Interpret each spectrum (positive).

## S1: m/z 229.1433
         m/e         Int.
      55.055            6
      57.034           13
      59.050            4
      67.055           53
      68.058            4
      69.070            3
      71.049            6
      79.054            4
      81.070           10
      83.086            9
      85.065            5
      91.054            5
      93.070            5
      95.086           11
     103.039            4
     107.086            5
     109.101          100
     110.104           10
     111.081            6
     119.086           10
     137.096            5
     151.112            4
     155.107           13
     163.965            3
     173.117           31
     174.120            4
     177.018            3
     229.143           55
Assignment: Likely formula C12H20O4 ([M+H]+, ion C12H21O4+). Confidence 0.95. RT 3.4 min.
Fragment ions: 55.055 C4H7+; 57.034 C3H5O+; 67.055 C5H7+; 71.049 C4H7O+; 81.070 C6H9+; 83.086 C6H11+; 85.065 C5H9O+; 91.054 C7H7+; 93.070 C7H9+; 95.086 C7H11+; 107.086 C8H11+; 109.101 C8H13+; 111.081 C7H11O+; 119.086 C9H11+; 137.096 C9H13O+ loss of C3H8O3; 155.107 C9H15O2+ loss of C3H6O2; 173.117 C9H17O3+ loss of C3H4O; 229.143 C12H21O4+ (precursor)

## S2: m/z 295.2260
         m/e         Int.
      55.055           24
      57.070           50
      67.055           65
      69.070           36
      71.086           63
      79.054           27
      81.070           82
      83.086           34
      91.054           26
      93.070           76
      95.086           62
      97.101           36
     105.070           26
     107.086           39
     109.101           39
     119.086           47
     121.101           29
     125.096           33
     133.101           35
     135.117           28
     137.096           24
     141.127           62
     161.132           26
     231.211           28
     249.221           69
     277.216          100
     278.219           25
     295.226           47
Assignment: Composition C18H31O3+; not identified further. Confidence 1.00. RT 3.8 min.
Fragment ions: 55.055 C4H7+; 57.070 C4H9+; 67.055 C5H7+; 69.070 C5H9+; 71.086 C5H11+; 79.054 C6H7+; 81.070 C6H9+; 83.086 C6H11+; 91.054 C7H7+; 93.070 C7H9+; 95.086 C7H11+; 97.101 C7H13+; 105.070 C8H9+; 107.086 C8H11+; 109.101 C8H13+; 119.086 C9H11+; 121.101 C9H13+; 125.096 C8H13O+; 133.101 C10H13+; 135.117 C10H15+; 137.096 C9H13O+; 141.127 C9H17O+; 161.132 C12H17+; 231.211 C17H27+ loss of CH2O2 + H2O; 249.221 C17H29O+ loss of CH2O2; 277.216 C18H29O2+ loss of H2O; 295.226 C18H31O3+ (precursor)

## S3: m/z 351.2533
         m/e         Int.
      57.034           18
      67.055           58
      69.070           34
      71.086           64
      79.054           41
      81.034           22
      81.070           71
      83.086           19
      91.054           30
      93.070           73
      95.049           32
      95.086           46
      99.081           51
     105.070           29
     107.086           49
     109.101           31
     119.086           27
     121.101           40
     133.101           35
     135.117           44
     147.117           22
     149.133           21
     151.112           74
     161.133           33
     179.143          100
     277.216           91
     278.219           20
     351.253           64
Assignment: Composition C21H35O4+; not identified further. Confidence 1.00. RT 4.0 min.
Fragment ions: 57.034 C3H5O+; 67.055 C5H7+; 69.070 C5H9+; 71.086 C5H11+; 79.054 C6H7+; 81.034 C5H5O+; 81.070 C6H9+; 83.086 C6H11+; 91.054 C7H7+; 93.070 C7H9+; 95.049 C6H7O+; 95.086 C7H11+; 99.081 C6H11O+; 105.070 C8H9+; 107.086 C8H11+; 109.101 C8H13+; 119.086 C9H11+; 121.101 C9H13+; 133.101 C10H13+; 135.117 C10H15+; 147.117 C11H15+; 149.133 C11H17+; 151.112 C10H15O+; 161.133 C12H17+; 179.143 C12H19O+; 277.216 C18H29O2+ loss of C3H6O2; 351.253 C21H35O4+ (precursor)

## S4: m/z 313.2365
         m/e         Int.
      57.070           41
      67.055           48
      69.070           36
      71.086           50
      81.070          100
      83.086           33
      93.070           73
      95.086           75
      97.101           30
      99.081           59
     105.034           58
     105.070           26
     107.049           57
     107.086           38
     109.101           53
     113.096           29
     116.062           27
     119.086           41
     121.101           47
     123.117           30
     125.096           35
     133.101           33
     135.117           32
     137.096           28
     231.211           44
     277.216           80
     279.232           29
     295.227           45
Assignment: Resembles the [M+H]+ spectrum of Nephromopsic acid (CCCCCCCCCCCCCC1OC(=O)C(C)C1C(=O)O, m/z 327.2530); the precursor differs by -CH2. Likely C18H32O4, observed as [M+H]+. The link is tentative. RT 3.4 min.
Fragment ions: 57.070 C4H9+; 67.055 C5H7+; 69.070 C5H9+; 71.086 C5H11+; 81.070 C6H9+; 83.086 C6H11+; 93.070 C7H9+; 95.086 C7H11+; 97.101 C7H13+; 105.070 C8H9+; 107.086 C8H11+; 109.101 C8H13+; 119.086 C9H11+; 121.101 C9H13+; 123.117 C9H15+; 133.101 C10H13+; 135.117 C10H15+; 137.096 C9H13O+; 231.211 C17H27+ loss of CH6O4; 277.216 C18H29O2+ loss of 2 H2O; 295.227 C18H31O3+ loss of H2O

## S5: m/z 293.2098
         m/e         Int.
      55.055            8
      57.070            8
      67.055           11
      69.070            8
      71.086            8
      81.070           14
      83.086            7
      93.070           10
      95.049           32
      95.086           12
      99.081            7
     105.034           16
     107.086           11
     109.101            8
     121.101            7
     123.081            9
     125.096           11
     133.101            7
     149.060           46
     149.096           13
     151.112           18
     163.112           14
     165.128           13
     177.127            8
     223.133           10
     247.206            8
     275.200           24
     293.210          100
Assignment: Composition C18H29O3+; not identified further. Confidence 1.00. RT 3.9 min.
Fragment ions: 55.055 C4H7+; 57.070 C4H9+; 67.055 C5H7+; 69.070 C5H9+; 71.086 C5H11+; 81.070 C6H9+; 83.086 C6H11+; 93.070 C7H9+; 95.049 C6H7O+; 95.086 C7H11+; 99.081 C6H11O+; 105.034 C7H5O+; 107.086 C8H11+; 109.101 C8H13+; 121.101 C9H13+; 123.081 C8H11O+; 125.096 C8H13O+; 133.101 C10H13+; 149.060 C9H9O2+; 149.096 C10H13O+; 151.112 C10H15O+; 163.112 C11H15O+; 165.128 C11H17O+; 177.127 C12H17O+; 223.133 C13H19O3+ loss of C5H10; 247.206 C17H27O+ loss of CH2O2; 275.200 C18H27O2+ loss of H2O; 293.210 C18H29O3+ (precursor)

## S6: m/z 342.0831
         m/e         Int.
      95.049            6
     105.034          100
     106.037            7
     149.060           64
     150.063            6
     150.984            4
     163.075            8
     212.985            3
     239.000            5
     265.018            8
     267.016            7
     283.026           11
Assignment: Unassigned. RT 3.9 min.

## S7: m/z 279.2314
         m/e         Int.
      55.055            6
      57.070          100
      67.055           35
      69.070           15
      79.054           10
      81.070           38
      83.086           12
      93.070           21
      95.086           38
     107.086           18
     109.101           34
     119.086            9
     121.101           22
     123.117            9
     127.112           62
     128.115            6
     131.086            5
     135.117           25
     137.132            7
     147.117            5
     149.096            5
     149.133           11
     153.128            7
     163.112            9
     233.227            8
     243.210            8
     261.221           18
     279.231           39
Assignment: Composition C18H31O2+; not identified further. Confidence 1.00. RT 3.5 min.
Fragment ions: 55.055 C4H7+; 57.070 C4H9+; 67.055 C5H7+; 69.070 C5H9+; 79.054 C6H7+; 81.070 C6H9+; 83.086 C6H11+; 93.070 C7H9+; 95.086 C7H11+; 107.086 C8H11+; 109.101 C8H13+; 119.086 C9H11+; 121.101 C9H13+; 123.117 C9H15+; 127.112 C8H15O+; 131.086 C10H11+; 135.117 C10H15+; 137.132 C10H17+; 147.117 C11H15+; 149.096 C10H13O+; 149.133 C11H17+; 153.128 C10H17O+; 163.112 C11H15O+; 233.227 C17H29+ loss of CH2O2; 243.210 C18H27+ loss of 2 H2O; 261.221 C18H29O+ loss of H2O; 279.231 C18H31O2+ (precursor)

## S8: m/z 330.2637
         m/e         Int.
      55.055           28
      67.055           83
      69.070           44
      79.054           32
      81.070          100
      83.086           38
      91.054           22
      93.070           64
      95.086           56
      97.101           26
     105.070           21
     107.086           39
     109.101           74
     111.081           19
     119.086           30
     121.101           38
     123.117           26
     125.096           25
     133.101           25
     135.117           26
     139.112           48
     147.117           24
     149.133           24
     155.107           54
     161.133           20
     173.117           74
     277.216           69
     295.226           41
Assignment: Likely formula C18H32O4 ([M+NH4]+, ion C18H36NO4+). Confidence 0.99. RT 3.7 min.
Fragment ions: 55.055 C4H7+; 67.055 C5H7+; 69.070 C5H9+; 79.054 C6H7+; 81.070 C6H9+; 83.086 C6H11+; 91.054 C7H7+; 93.070 C7H9+; 95.086 C7H11+; 97.101 C7H13+; 105.070 C8H9+; 107.086 C8H11+; 109.101 C8H13+; 111.081 C7H11O+; 119.086 C9H11+; 121.101 C9H13+; 123.117 C9H15+; 125.096 C8H13O+; 133.101 C10H13+; 135.117 C10H15+; 139.112 C9H15O+; 147.117 C11H15+; 149.133 C11H17+; 155.107 C9H15O2+; 161.133 C12H17+; 173.117 C9H17O3+; 277.216 C18H29O2+ loss of 2 H2O + NH3; 295.226 C18H31O3+ loss of H2O + NH3

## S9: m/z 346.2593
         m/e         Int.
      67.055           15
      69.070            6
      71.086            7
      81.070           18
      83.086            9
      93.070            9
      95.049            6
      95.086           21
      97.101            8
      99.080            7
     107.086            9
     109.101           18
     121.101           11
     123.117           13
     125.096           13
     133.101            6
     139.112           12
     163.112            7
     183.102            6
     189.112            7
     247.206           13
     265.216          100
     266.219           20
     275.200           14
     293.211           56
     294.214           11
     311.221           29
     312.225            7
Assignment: Likely formula C18H32O5 ([M+NH4]+, ion C18H36NO5+). Confidence 0.99. RT 3.5 min.
Fragment ions: 67.055 C5H7+; 69.070 C5H9+; 71.086 C5H11+; 81.070 C6H9+; 83.086 C6H11+; 93.070 C7H9+; 95.049 C6H7O+; 95.086 C7H11+; 97.101 C7H13+; 99.080 C6H11O+; 107.086 C8H11+; 109.101 C8H13+; 121.101 C9H13+; 123.117 C9H15+; 125.096 C8H13O+; 133.101 C10H13+; 139.112 C9H15O+; 163.112 C11H15O+; 183.102 C10H15O3+; 189.112 C9H17O4+; 247.206 C17H27O+ loss of CH9NO4; 265.216 C17H29O2+ loss of CH7NO3; 275.200 C18H27O2+ loss of H9NO3; 293.211 C18H29O3+ loss of 2 H2O + NH3; 311.221 C18H31O4+ loss of H2O + NH3

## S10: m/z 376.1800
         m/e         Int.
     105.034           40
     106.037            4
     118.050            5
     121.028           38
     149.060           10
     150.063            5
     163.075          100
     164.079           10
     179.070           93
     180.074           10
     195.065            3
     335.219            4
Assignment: Unassigned. RT 3.8 min.

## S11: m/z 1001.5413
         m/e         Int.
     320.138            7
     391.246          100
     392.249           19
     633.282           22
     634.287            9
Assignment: No annotation. RT 4.0 min.

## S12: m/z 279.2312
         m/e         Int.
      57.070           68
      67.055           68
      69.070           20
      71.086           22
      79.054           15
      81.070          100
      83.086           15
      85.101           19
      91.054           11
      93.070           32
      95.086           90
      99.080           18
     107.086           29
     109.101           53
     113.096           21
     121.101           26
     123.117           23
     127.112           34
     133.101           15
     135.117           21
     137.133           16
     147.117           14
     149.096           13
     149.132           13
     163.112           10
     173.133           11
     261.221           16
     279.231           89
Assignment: Composition C18H31O2+; not identified further. Likely class: Fatty Acyls. Confidence 1.00. RT 3.7 min.
Fragment ions: 57.070 C4H9+; 67.055 C5H7+; 69.070 C5H9+; 71.086 C5H11+; 79.054 C6H7+; 81.070 C6H9+; 83.086 C6H11+; 85.101 C6H13+; 91.054 C7H7+; 93.070 C7H9+; 95.086 C7H11+; 99.080 C6H11O+; 107.086 C8H11+; 109.101 C8H13+; 113.096 C7H13O+; 121.101 C9H13+; 123.117 C9H15+; 127.112 C8H15O+; 133.101 C10H13+; 135.117 C10H15+; 137.133 C10H17+; 147.117 C11H15+; 149.096 C10H13O+; 149.132 C11H17+; 163.112 C11H15O+; 261.221 C18H29O+ loss of H2O; 279.231 C18H31O2+ (precursor)

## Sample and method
Source: Homo sapiens
Acquired on: Q Exactive
Extract: ethanol-water (9:1)
Method: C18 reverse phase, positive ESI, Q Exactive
Material: arm skin swab
MassIVE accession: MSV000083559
